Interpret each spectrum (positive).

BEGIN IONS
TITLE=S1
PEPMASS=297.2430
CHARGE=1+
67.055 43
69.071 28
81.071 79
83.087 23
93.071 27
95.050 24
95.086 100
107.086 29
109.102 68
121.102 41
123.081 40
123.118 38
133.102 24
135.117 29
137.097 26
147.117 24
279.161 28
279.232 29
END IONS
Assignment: The ion is C18H33O3+. Retention 18.6 min.
Peak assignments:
- 67.055 = C5H7+
- 69.071 = C5H9+
- 81.071 = C6H9+
- 83.087 = C6H11+
- 93.071 = C7H9+
- 95.050 = C6H7O+
- 95.086 = C7H11+
- 107.086 = C8H11+
- 109.102 = C8H13+
- 121.102 = C9H13+
- 123.081 = C8H11O+
- 123.118 = C9H15+
- 133.102 = C10H13+
- 135.117 = C10H15+
- 137.097 = C9H13O+
- 147.117 = C11H15+

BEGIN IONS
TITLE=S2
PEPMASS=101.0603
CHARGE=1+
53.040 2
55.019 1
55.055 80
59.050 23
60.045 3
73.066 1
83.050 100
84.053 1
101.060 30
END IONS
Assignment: C5H9O2+; most likely C5H8O2 as [M+H]+. No structure assigned. Class: Lactones. Retention 18.6 min.
Ranked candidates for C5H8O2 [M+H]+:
- Gamma-Valerolactone, CC1CCC(=O)O1, p=27%
- 4-ethyloxetan-2-one, CCC1CC(=O)O1, p=4%
- 5-valerolactone, O=C1CCCCO1, p=4%
- pent-2-enoic acid, CCC=CC(=O)O, p=4%
- other, p=61%
Peak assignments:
- 55.055 = C4H7+ loss of CH2O2
- 59.050 = C3H7O+ loss of C2H2O
- 83.050 = C5H7O+ loss of H2O
- 101.060 = C5H9O2+ (precursor)

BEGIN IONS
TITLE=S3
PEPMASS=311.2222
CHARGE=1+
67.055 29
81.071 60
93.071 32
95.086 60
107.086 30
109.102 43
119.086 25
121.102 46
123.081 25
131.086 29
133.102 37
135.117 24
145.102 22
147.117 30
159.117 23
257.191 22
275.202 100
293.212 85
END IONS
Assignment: The ion is C18H31O4+. Retention 18.7 min.
Peak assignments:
- 67.055 = C5H7+
- 81.071 = C6H9+
- 93.071 = C7H9+
- 95.086 = C7H11+
- 107.086 = C8H11+
- 109.102 = C8H13+
- 119.086 = C9H11+
- 121.102 = C9H13+
- 123.081 = C8H11O+
- 131.086 = C10H11+
- 133.102 = C10H13+
- 135.117 = C10H15+
- 145.102 = C11H13+
- 147.117 = C11H15+
- 159.117 = C12H15+
- 257.191 = C18H25O+ loss of 3 H2O
- 275.202 = C18H27O2+ loss of 2 H2O
- 293.212 = C18H29O3+ loss of H2O

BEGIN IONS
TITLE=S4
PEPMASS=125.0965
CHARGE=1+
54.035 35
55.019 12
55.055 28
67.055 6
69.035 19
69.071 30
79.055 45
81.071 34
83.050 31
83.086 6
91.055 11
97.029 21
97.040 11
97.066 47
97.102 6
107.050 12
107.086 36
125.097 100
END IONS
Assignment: The ion is C8H13O+. Retention 18.7 min.
Peak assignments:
- 55.019 = C3H3O+ loss of C5H10
- 55.055 = C4H7+ loss of C4H6O
- 67.055 = C5H7+ loss of C3H6O
- 69.035 = C4H5O+ loss of C4H8
- 69.071 = C5H9+ loss of C3H4O
- 79.055 = C6H7+ loss of C2H6O
- 81.071 = C6H9+ loss of C2H4O
- 83.050 = C5H7O+ loss of C3H6
- 83.086 = C6H11+ loss of C2H2O
- 91.055 = C7H7+ loss of CH6O
- 97.066 = C6H9O+ loss of C2H4
- 97.102 = C7H13+ loss of CO
- 107.086 = C8H11+ loss of H2O
- 125.097 = C8H13O+ (precursor)

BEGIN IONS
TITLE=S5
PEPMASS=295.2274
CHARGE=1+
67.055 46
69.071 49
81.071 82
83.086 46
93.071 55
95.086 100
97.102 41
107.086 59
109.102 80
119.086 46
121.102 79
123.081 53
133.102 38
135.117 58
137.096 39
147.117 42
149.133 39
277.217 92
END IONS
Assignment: The ion is C18H31O3+. Retention 18.7 min.
Peak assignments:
- 67.055 = C5H7+
- 69.071 = C5H9+
- 81.071 = C6H9+
- 83.086 = C6H11+
- 93.071 = C7H9+
- 95.086 = C7H11+
- 97.102 = C7H13+
- 107.086 = C8H11+
- 109.102 = C8H13+
- 119.086 = C9H11+
- 121.102 = C9H13+
- 123.081 = C8H11O+
- 133.102 = C10H13+
- 135.117 = C10H15+
- 137.096 = C9H13O+
- 147.117 = C11H15+
- 149.133 = C11H17+
- 277.217 = C18H29O2+ loss of H2O

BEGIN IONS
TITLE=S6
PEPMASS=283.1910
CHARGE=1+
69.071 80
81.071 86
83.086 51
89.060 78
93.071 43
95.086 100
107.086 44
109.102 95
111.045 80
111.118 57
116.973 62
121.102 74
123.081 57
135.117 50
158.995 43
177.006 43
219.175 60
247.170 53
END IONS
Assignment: C16H27O4+; most likely C16H26O4 as [M+H]+. No structure assigned. Retention 18.7 min.
Peak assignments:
- 69.071 = C5H9+
- 81.071 = C6H9+
- 83.086 = C6H11+
- 93.071 = C7H9+
- 95.086 = C7H11+
- 107.086 = C8H11+
- 109.102 = C8H13+
- 111.045 = C6H7O2+
- 111.118 = C8H15+
- 121.102 = C9H13+
- 123.081 = C8H11O+
- 135.117 = C10H15+
- 219.175 = C15H23O+ loss of CH2O2 + H2O
- 247.170 = C16H23O2+ loss of 2 H2O

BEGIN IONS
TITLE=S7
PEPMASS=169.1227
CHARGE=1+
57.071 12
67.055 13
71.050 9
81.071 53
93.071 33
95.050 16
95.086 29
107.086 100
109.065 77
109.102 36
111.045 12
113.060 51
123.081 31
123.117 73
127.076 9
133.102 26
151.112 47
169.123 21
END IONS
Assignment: The ion is C10H17O2+. Retention 18.7 min.
Peak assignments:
- 57.071 = C4H9+
- 67.055 = C5H7+
- 71.050 = C4H7O+ loss of C6H10O
- 81.071 = C6H9+ loss of C4H8O2
- 93.071 = C7H9+ loss of C3H8O2
- 95.050 = C6H7O+ loss of C4H10O
- 95.086 = C7H11+ loss of C3H6O2
- 107.086 = C8H11+ loss of C2H6O2
- 109.065 = C7H9O+ loss of C3H8O
- 109.102 = C8H13+ loss of C2H4O2
- 111.045 = C6H7O2+ loss of C4H10
- 113.060 = C6H9O2+ loss of C4H8
- 123.081 = C8H11O+ loss of C2H6O
- 123.117 = C9H15+ loss of CH2O2
- 127.076 = C7H11O2+ loss of C3H6
- 133.102 = C10H13+ loss of 2 H2O
- 151.112 = C10H15O+ loss of H2O
- 169.123 = C10H17O2+ (precursor)

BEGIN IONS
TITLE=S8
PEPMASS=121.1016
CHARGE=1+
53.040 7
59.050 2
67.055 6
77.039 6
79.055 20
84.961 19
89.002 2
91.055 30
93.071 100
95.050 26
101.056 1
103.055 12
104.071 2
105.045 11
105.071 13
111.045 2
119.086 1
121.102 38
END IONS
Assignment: The ion is C9H13+. Retention 18.7 min.
Ranked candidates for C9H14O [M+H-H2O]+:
- 2-methylocta-3,5,7-trien-2-ol, C=CC=CC=CC(C)(C)O, p=13%
- nona-3,5,7-trien-2-ol, CC=CC=CC=CC(C)O, p=9%
- 2,6-dimethylhept-5-en-3-yn-2-ol, CC(C)=CC#CC(C)(C)O, p=4%
- other, p=74%
Peak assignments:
- 53.040 = C4H5+ loss of C5H8
- 67.055 = C5H7+ loss of C4H6
- 77.039 = C6H5+ loss of C3H8
- 79.055 = C6H7+ loss of C3H6
- 91.055 = C7H7+ loss of C2H6
- 93.071 = C7H9+ loss of C2H4
- 105.071 = C8H9+ loss of CH4
- 121.102 = C9H13+ (precursor)

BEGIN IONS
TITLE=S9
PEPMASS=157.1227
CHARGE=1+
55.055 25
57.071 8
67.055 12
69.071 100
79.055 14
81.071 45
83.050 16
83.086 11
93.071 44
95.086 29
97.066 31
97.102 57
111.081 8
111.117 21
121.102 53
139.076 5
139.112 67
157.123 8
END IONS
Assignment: C9H17O2+; most likely C9H16O2 as [M+H]+. No structure assigned. Retention 18.7 min.
Ranked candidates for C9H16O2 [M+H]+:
- Delta-nonalactone, CCCCC1CCCC(=O)O1, p=7%
- -Nonanolactone, CCCCCC1CCC(=O)O1, p=5%
- 3-Methyl-4-octanolide, CCCCC1OC(=O)CC1C, p=4%
- other, p=84%
Peak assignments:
- 55.055 = C4H7+
- 57.071 = C4H9+
- 67.055 = C5H7+ loss of C4H10O2
- 69.071 = C5H9+ loss of C4H8O2
- 79.055 = C6H7+ loss of C3H10O2
- 81.071 = C6H9+ loss of C3H8O2
- 83.050 = C5H7O+ loss of C4H10O
- 83.086 = C6H11+ loss of C3H6O2
- 93.071 = C7H9+ loss of C2H8O2
- 95.086 = C7H11+ loss of C2H6O2
- 97.066 = C6H9O+ loss of C3H8O
- 97.102 = C7H13+ loss of C2H4O2
- 111.081 = C7H11O+ loss of C2H6O
- 111.117 = C8H15+ loss of CH2O2
- 121.102 = C9H13+ loss of 2 H2O
- 139.112 = C9H15O+ loss of H2O
- 157.123 = C9H17O2+ (precursor)

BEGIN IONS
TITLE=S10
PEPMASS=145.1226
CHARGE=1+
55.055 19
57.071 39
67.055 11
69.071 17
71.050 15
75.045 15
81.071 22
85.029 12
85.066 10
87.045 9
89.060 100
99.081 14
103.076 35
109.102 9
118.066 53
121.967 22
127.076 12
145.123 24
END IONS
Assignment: C8H17O2+; most likely C8H16O2 as [M+H]+. No structure assigned. Retention 18.7 min.
Ranked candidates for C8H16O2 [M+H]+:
- octanoate, CCCCCCCC(=O)O, p=10%
- 2-ethylhex-1-ene-1,1-diol, CCCCC(CC)=C(O)O, p=5%
- other, p=85%
Peak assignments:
- 55.055 = C4H7+ loss of C4H10O2
- 57.071 = C4H9+ loss of C4H8O2
- 67.055 = C5H7+ loss of C3H10O2
- 69.071 = C5H9+ loss of C3H8O2
- 71.050 = C4H7O+ loss of C4H10O
- 75.045 = C3H7O2+ loss of C5H10
- 81.071 = C6H9+ loss of C2H8O2
- 85.066 = C5H9O+ loss of C3H8O
- 87.045 = C4H7O2+ loss of C4H10
- 99.081 = C6H11O+ loss of C2H6O
- 103.076 = C5H11O2+ loss of C3H6
- 109.102 = C8H13+ loss of 2 H2O
- 145.123 = C8H17O2+ (precursor)

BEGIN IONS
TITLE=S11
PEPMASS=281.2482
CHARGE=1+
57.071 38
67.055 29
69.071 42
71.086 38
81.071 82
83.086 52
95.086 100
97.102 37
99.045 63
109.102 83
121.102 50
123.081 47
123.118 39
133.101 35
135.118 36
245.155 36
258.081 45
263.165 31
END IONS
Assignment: The ion is C18H33O2+. Retention 18.7 min.
Peak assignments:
- 57.071 = C4H9+
- 67.055 = C5H7+
- 69.071 = C5H9+
- 71.086 = C5H11+
- 81.071 = C6H9+
- 83.086 = C6H11+
- 95.086 = C7H11+
- 97.102 = C7H13+
- 99.045 = C5H7O2+
- 109.102 = C8H13+
- 121.102 = C9H13+
- 123.081 = C8H11O+
- 123.118 = C9H15+
- 133.101 = C10H13+
- 135.118 = C10H15+

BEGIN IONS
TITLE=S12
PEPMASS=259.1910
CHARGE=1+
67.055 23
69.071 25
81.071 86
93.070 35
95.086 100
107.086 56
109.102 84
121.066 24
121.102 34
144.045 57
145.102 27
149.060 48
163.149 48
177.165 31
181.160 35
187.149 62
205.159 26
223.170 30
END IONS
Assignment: C14H27O4+; most likely C14H26O4 as [M+H]+. No structure assigned. Retention 18.7 min.
Peak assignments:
- 67.055 = C5H7+
- 69.071 = C5H9+
- 81.071 = C6H9+
- 93.070 = C7H9+
- 95.086 = C7H11+
- 107.086 = C8H11+
- 109.102 = C8H13+
- 121.066 = C8H9O+
- 121.102 = C9H13+
- 145.102 = C11H13+
- 163.149 = C12H19+ loss of C2H8O4
- 177.165 = C13H21+ loss of CH6O4
- 181.160 = C12H21O+ loss of C2H6O3
- 187.149 = C14H19+ loss of H8O4
- 205.159 = C14H21O+ loss of 3 H2O
- 223.170 = C14H23O2+ loss of 2 H2O

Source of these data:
Organism: Mus musculus
MS platform: Q-Exactive
Study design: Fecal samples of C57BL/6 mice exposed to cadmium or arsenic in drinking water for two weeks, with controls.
Sample: method: nanoLC Q-Exactive positive DDA; medium: drinking water; time: 2 weeks exposure; material: feces; strain: C57BL/6
Study: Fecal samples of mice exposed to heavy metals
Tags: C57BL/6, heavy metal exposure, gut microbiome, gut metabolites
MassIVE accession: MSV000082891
